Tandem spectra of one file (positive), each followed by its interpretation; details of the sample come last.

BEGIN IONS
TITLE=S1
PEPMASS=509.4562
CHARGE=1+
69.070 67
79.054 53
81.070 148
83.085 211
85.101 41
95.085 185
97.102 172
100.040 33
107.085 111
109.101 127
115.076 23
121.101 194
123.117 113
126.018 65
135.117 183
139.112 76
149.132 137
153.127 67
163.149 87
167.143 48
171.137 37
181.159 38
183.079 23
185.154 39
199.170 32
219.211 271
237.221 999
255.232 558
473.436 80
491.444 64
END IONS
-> Composition C32H61O4+; not identified further. Observed at 936 s.

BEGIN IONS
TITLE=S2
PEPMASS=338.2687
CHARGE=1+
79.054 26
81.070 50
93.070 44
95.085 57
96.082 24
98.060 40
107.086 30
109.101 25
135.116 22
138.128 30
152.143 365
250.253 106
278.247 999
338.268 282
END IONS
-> Composition C20H36NO3+; not identified further. Observed at 965 s.

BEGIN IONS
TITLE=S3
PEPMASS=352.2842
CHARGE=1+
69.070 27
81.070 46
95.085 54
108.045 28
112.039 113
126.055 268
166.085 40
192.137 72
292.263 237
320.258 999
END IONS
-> C21H38NO3+; most likely C21H37NO3 as [M+H]+. No structure assigned. Observed at 935 s.

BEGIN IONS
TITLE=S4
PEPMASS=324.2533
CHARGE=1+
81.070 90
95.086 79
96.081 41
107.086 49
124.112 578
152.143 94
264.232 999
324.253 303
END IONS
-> C19H34NO3+; most likely C19H33NO3 as [M+H]+. No structure assigned. Observed at 924 s.

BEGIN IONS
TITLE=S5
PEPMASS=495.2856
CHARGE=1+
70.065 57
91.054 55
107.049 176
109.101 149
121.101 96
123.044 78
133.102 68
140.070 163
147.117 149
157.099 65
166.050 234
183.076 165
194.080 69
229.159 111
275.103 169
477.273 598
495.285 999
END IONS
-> C29H39N2O5+; most likely C29H38N2O5 as [M+H]+. No structure assigned. Class: Prenol lipids. Observed at 941 s.
Candidates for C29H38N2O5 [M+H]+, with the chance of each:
- CCC1C(C)CC2C3CC4=CCC(=O)c5c(O)[nH]c(c5O)CCCNC(=O)C=CCC4C3C3OC3C12: 0.16
- 10-epi-xanthobaccin C, CCC1CC2CC3C4CC=CC(=O)NCCCC5NC(=O)C(=C(O)C=CC4CC(=O)C3C2C1C)C5=O: 0.07
- something else: 0.77

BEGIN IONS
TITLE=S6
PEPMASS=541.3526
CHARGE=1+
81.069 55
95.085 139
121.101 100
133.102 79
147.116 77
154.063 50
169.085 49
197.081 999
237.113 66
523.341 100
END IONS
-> Tentative composition C33H49O6+. Observed at 942 s.

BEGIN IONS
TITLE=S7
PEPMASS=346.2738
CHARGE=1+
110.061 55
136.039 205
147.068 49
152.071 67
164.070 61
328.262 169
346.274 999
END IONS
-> C22H36NO2+; most likely C22H35NO2 as [M+H]+. No structure assigned. Observed at 928 s.

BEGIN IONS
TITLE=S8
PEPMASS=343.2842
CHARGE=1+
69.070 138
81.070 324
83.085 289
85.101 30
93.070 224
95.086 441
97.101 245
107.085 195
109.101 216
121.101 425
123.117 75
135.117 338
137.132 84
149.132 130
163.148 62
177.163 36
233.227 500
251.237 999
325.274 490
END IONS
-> [M+H]+ of MG 17:1, C20H38O4. Observed at 916 s.

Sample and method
Organism or sample type: Pseudoalteromonas
MS platform: impact II
Sample: extract: Lyophilized; medium: agar; strain: Of7-H1
Data set: Bacterial Isolates from Scleractinia Coral
